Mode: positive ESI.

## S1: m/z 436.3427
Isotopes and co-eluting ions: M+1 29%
149.024 100 C8H5O3+
71.086 27 C5H11+
167.034 26 C8H7O4+
57.071 16 C4H9+
209.081 15 C11H13O4+
191.070 12 C11H11O3+
89.060 4
232.908 3
113.133 3
Result: C26H46NO4+; most likely C26H42O4 as [M+NH4]+. No structure assigned. Elutes at 307 s. Energy setting: 27.5.
Chance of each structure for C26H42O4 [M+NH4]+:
- Dinonyl phthalate, CCCCCCCCCOC(=O)c1ccccc1C(=O)OCCCCCCCCC 11%
- Octyl decyl phthalate, CCCCCCCCCCOC(=O)c1ccccc1C(=O)OCCCCCCCC 5%
- 1-O-heptyl 2-O-undecyl benzene-1,2-dicarboxylate, CCCCCCCCCCCOC(=O)c1ccccc1C(=O)OCCCCCCC 4%
- bis(2-ethylheptyl) benzene-1,2-dicarboxylate, CCCCCC(CC)COC(=O)c1ccccc1C(=O)OCC(CC)CCCCC 3%
- none of these 77%

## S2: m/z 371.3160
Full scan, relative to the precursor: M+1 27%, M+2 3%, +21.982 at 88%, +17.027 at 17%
129.055 100 C6H9O3+
147.065 95 C6H11O4+
101.060 49 C5H9O2+
111.044 38 C6H7O2+
171.102 30
71.086 30 C5H11+
57.071 25 C4H9+
268.264 18
189.112 9
91.058 8
231.159 7
285.010 5
89.060 4
55.055 4 C4H7+
Result: [M+H]+ of C22H42O4. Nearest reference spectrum Di(2-ethylhexyl) adipate, CCCCC(CC)COC(=O)CCCCC(=O)OCC(CC)CCCC; the fit is partial, so an isomer is as likely. Elutes at 308 s. Energy setting: 27.5.

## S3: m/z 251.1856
59.050 100 C3H7O+
98.985 43
89.060 41 C4H9O2+
101.097 37 C6H13O+
153.070 19
117.091 18 C6H13O2+
159.042 12
80.949 11
233.036 10
133.086 9 C6H13O3+
95.050 9 C6H7O+
107.967 8
57.071 8 C4H9+
83.086 8 C6H11+
95.086 8 C7H11+
57.034 7 C3H5O+
149.117 7
96.964 6
Result: C12H27O5+; most likely C12H26O5 as [M+H]+. No structure assigned. Elutes at 309 s. Energy setting: 27.5.

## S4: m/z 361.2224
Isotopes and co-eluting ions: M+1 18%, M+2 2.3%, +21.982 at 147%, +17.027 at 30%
129.019 100 C5H5O4+
185.081 44 C9H13O4+
157.013 7 C6H5O5+
245.139 6
189.076 4
57.071 4 C4H9+ (*CCCC)
Result: [M+H]+ of Tributyl citrate (C18H32O7); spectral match. CCCCOC(=O)CC(O)(CC(=O)OCCCC)C(=O)OCCCC No standard was run, so an isomer is possible. Elutes at 310 s. Energy setting: 27.5.

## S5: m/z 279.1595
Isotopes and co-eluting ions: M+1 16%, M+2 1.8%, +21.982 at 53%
149.024 100 C8H5O3+
80.949 27
209.081 19 C11H13O4+
191.071 15 C11H11O3+
57.071 12 C4H9+
167.034 7 C8H7O4+
71.086 7 C5H11+
101.060 4
87.045 3
Result: C16H23O4+; most likely C16H22O4 as [M+H]+. No structure assigned. Elutes at 311 s. Energy setting: 27.5.
Chance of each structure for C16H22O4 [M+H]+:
- 2-O-pentan-2-yl 1-O-propyl benzene-1,2-dicarboxylate, CCCOC(=O)c1ccccc1C(=O)OC(C)CCC 6%
- Dibutyl phthalate, CCCCOC(=O)c1ccccc1C(=O)OCCCC 4%
- Diisobutyl phthalate, CC(C)COC(=O)c1ccccc1C(=O)OCC(C)C 3%
- none of these 87%

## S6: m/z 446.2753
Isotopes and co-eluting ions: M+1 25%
129.055 100 C6H9O3+
147.065 82 C6H11O4+
201.112 68 C10H17O4+
229.144 65 C12H21O4+
211.133 65 C12H19O3+
83.086 43 C6H11+
111.045 34 C6H7O2+
183.102 29 C10H15O3+
101.060 25 C5H9O2+
283.191 24 C16H27O4+
171.102 17 C9H15O3+
141.091 16 C8H13O2+
224.876 14
96.966 12
164.921 12
71.050 12 C4H7O+
96.962 11
91.058 11
Result: C22H40NO8+; most likely C22H36O8 as [M+NH4]+. No structure assigned. Elutes at 312 s. Energy setting: 27.5.
Chance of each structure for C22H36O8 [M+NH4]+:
- O=C1CCCCC(=O)OCCCCOC(=O)CCCCC(=O)OCCCCCCO1 (in silico) 9%
- CC1(C)COC(=O)CCCCC(=O)OCC(C)(C)COC(=O)CCCCC(=O)OC1 4%
- O=C1CCCCCCC(=O)OCCCCOC(=O)CCCCC(=O)OCCCCO1 (in silico) 3%
- none of these 84%

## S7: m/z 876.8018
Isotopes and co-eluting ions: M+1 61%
577.520 100 C37H69O4+
603.535 49 C39H71O4+
95.086 35 C7H11+
83.086 30 C6H11+
81.071 26 C6H9+
109.102 23 C8H13+
265.253 21 C18H33O+
97.102 18 C7H13+
69.071 18 C5H9+
71.086 16 C5H11+
135.117 15
67.055 15 C5H7+
121.102 14
85.102 11 C6H13+
123.117 10
111.117 10 C8H15+
247.242 8 C18H31+
149.133 7
Result: Level 3: TG 52:2 | C55H102O6 | [M+NH4]+. Sum composition; the individual chains are not resolved. Elutes at 313 s. Energy setting: 27.5.

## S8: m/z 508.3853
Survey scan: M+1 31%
135.117 100
89.060 58 C4H9O2+
133.086 52 C6H13O3+
191.180 27 C14H23+
121.102 25
195.123 22 C8H19O5+
239.149 17 C10H23O6+
107.086 16 C8H11+
83.086 15 C6H11+
283.176 14 C12H27O7+
95.086 13 C7H11+
109.102 12 C8H13+
177.113 11 C8H17O4+
149.133 11
153.128 11 C10H17O+
151.097 10 C6H15O4+
149.117 10
93.070 7 C7H9+
Result: C26H54NO8+; most likely C26H50O8 as [M+NH4]+. No structure assigned. Elutes at 315 s. Energy setting: 27.5.

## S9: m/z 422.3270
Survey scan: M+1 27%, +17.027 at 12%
149.024 100 C8H5O3+
71.086 33 C5H11+
167.034 25 C8H7O4+
209.081 20 C11H13O4+
57.071 19 C4H9+
96.965 19
191.071 17 C11H11O3+
89.060 10
80.949 9
164.921 8
306.852 8
90.977 7
82.945 6
158.964 5
133.086 5
107.967 4
105.034 4 C7H5O+
218.920 4
Result: C25H44NO4+; most likely C25H40O4 as [M+NH4]+. No structure assigned. Elutes at 316 s. Energy setting: 27.5.
Chance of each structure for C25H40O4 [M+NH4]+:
- 1-O-propyl 4-O-tetradecyl benzene-1,4-dicarboxylate, CCCCCCCCCCCCCCOC(=O)c1ccc(C(=O)OCCC)cc1 19%
- none of these 81%

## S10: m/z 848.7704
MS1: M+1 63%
549.488 100 C35H65O4+
575.504 60 C37H67O4+
95.086 50 C7H11+
81.071 39 C6H9+
577.520 38 C37H69O4+
109.102 34 C8H13+
83.086 33 C6H11+
97.102 28 C7H13+
121.101 25
603.535 23 C39H71O4+
71.086 23 C5H11+
69.071 22 C5H9+
135.117 21
265.253 20 C18H33O+
123.117 18
67.055 18 C5H7+
85.102 17 C6H13+
96.965 13
Result: Level 3: TG 50:2 | C53H98O6 | [M+NH4]+. Sum composition; the individual chains are not resolved. Elutes at 316 s. Energy setting: 27.5.

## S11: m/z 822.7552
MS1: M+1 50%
549.488 100 C35H65O4+
523.473 73 C33H63O4+
95.086 47 C7H11+
577.519 47
71.086 39 C5H11+
57.071 38 C4H9+
109.102 37 C8H13+
81.071 34 C6H9+
83.086 32 C6H11+
85.102 29 C6H13+
97.102 25 C7H13+
69.071 24 C5H9+
123.117 22
67.055 21 C5H7+
551.504 16 C35H67O4+
65.959 15
111.117 14 C8H15+
265.253 14 C18H33O+
Result: [M+NH4]+ of TG 48:1, C51H96O6 (rule-based lipid annotation). Elutes at 316 s. Energy setting: 27.5.

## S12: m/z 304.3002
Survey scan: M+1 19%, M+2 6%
304.300 100 C21H38N+ precursor
91.055 26 C7H7+
212.238 21 C14H30N+
182.118 11
58.066 7 C3H8N+
90.977 2
96.963 2
82.945 2
111.117 2 C8H15+
Result: [M]+ of C21H38N: Benzododecinium, CCCCCCCCCCCC[N+](C)(C)Cc1ccccc1, or an isomer much like it. Elutes at 317 s. Energy setting: 27.5.
Chance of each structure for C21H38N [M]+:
- Benzododecinium, CCCCCCCCCCCC[N+](C)(C)Cc1ccccc1 99%
- none of these 1%

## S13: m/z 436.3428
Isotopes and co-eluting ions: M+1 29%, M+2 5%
149.024 100 C8H5O3+
167.034 24 C8H7O4+
71.086 24 C5H11+
57.071 15 C4H9+
209.081 12 C11H13O4+
191.070 10 C11H11O3+
89.060 4
164.921 4
232.908 3
113.133 3
Result: C26H46NO4+; most likely C26H42O4 as [M+NH4]+. No structure assigned. Elutes at 318 s. Energy setting: 27.5.
Chance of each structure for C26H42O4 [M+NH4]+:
- Dinonyl phthalate, CCCCCCCCCOC(=O)c1ccccc1C(=O)OCCCCCCCCC 11%
- Octyl decyl phthalate, CCCCCCCCCCOC(=O)c1ccccc1C(=O)OCCCCCCCC 5%
- 1-O-heptyl 2-O-undecyl benzene-1,2-dicarboxylate, CCCCCCCCCCCOC(=O)c1ccccc1C(=O)OCCCCCCC 4%
- bis(2-ethylheptyl) benzene-1,2-dicarboxylate, CCCCCC(CC)COC(=O)c1ccccc1C(=O)OCC(CC)CCCCC 3%
- none of these 77%

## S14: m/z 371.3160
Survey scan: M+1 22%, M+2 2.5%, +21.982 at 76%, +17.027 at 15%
129.055 100 C6H9O3+
147.065 100 C6H11O4+
101.060 46 C5H9O2+
111.044 36 C6H7O2+
71.086 34 C5H11+
57.071 27 C4H9+
171.102 24
268.264 14
91.058 10
189.113 8
231.159 8
285.010 6
133.105 5
345.067 4
96.964 4
55.055 3 C4H7+
73.048 3
Result: Formula C22H42O4, ion [M+H]+. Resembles Di(2-ethylhexyl) adipate (CCCCC(CC)COC(=O)CCCCC(=O)OCC(CC)CCCC) but not peak for peak; possibly an isomer. Elutes at 318 s. Energy setting: 27.5.

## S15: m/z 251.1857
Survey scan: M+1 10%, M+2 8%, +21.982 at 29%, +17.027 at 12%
59.050 100 C3H7O+
98.985 45
101.097 38 C6H13O+
89.060 37 C4H9O2+
153.070 19
117.091 18 C6H13O2+
95.050 14 C6H7O+
233.036 12
159.042 12
133.086 10 C6H13O3+
80.948 10
57.071 9 C4H9+
83.086 8 C6H11+
95.086 8 C7H11+
107.967 7
57.034 7 C3H5O+
149.117 7
81.070 5 C6H9+
Result: C12H27O5+; most likely C12H26O5 as [M+H]+. No structure assigned. Elutes at 319 s. Energy setting: 27.5.

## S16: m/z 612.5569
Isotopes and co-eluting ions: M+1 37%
313.274 100
577.520 73 C37H69O4+
339.289 59
89.060 49
133.086 46
71.086 43 C5H11+
57.071 42 C4H9+
95.086 35 C7H11+
85.102 34 C6H13+
69.071 28 C5H9+
83.086 28 C6H11+
81.071 26 C6H9+
164.921 26
109.102 21 C8H13+
97.102 19 C7H13+
111.117 14 C8H15+
123.117 14
67.055 13 C5H7+
Result: Lipid: DG 16:0_18:1 (C37H70O5, [M+NH4]+). Chain lengths come from the fragments; sn-positions and double-bond positions are open. Elutes at 320 s. Energy setting: 27.5.

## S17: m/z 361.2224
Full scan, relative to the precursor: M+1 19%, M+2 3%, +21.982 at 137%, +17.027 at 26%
129.019 100 C5H5O4+
185.081 46 C9H13O4+
157.013 7 C6H5O5+
245.139 6
57.071 4 C4H9+ (*CCCC)
189.076 3
Result: [M+H]+ of Tributyl citrate (C18H32O7); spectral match. CCCCOC(=O)CC(O)(CC(=O)OCCCC)C(=O)OCCCC. Elutes at 321 s. Energy setting: 27.5.

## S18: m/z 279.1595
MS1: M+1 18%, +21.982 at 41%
149.024 100 C8H5O3+
80.949 22
209.081 20 C11H13O4+
191.070 14 C11H11O3+
57.071 10 C4H9+
167.034 7 C8H7O4+
71.086 7 C5H11+
Result: C16H23O4+; most likely C16H22O4 as [M+H]+. No structure assigned. Elutes at 321 s. Energy setting: 27.5.
Chance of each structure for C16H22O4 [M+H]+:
- 2-O-pentan-2-yl 1-O-propyl benzene-1,2-dicarboxylate, CCCOC(=O)c1ccccc1C(=O)OC(C)CCC 6%
- Dibutyl phthalate, CCCCOC(=O)c1ccccc1C(=O)OCCCC 4%
- Diisobutyl phthalate, CC(C)COC(=O)c1ccccc1C(=O)OCC(C)C 3%
- none of these 87%

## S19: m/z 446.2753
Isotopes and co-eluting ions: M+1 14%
129.055 100 C6H9O3+
147.065 83 C6H11O4+
229.144 78 C12H21O4+
211.133 74 C12H19O3+
201.112 61 C10H17O4+
83.086 54 C6H11+
111.045 48 C6H7O2+
183.102 27 C10H15O3+
101.060 25 C5H9O2+
66.061 23
271.190 21
283.191 21 C16H27O4+
171.102 20 C9H15O3+
96.964 20
55.055 19 C4H7+
339.180 18
66.059 18
164.921 15
Result: C22H40NO8+; most likely C22H36O8 as [M+NH4]+. No structure assigned. Elutes at 322 s. Energy setting: 27.5.
Chance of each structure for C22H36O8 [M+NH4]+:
- O=C1CCCCC(=O)OCCCCOC(=O)CCCCC(=O)OCCCCCCO1 (in silico) 9%
- CC1(C)COC(=O)CCCCC(=O)OCC(C)(C)COC(=O)CCCCC(=O)OC1 4%
- O=C1CCCCCCC(=O)OCCCCOC(=O)CCCCC(=O)OCCCCO1 (in silico) 3%
- none of these 84%

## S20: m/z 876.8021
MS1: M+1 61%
577.519 100
603.535 51
95.086 36 C7H11+
83.086 24 C6H11+
81.071 23 C6H9+
109.102 23 C8H13+
97.102 20 C7H13+
265.253 19
69.071 18 C5H9+
135.117 15
121.102 15
71.086 14 C5H11+
67.055 12 C5H7+
123.117 11
85.102 10 C6H13+
111.117 9 C8H15+
247.242 7 C18H31+
149.133 7
Result: triacylglycerol; TG 52:2; C55H102O6; [M+NH4]+. Elutes at 324 s. Energy setting: 27.5.

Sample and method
Sample origin: Homo sapiens
Mass spectrometer: Thermo Q Exactive Orbitrap
Preparation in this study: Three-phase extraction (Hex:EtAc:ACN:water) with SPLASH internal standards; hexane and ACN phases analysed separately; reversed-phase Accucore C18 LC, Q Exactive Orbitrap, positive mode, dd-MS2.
Material: adipose tissue
Extract: hexane phase (neutral lipids)
Clinical group: healthy
Sample: chromatography: Reversed phase; Thermo Accucore C18 (150 x 2.1mm,2.6um); sample source: Abdominal WAT
Study: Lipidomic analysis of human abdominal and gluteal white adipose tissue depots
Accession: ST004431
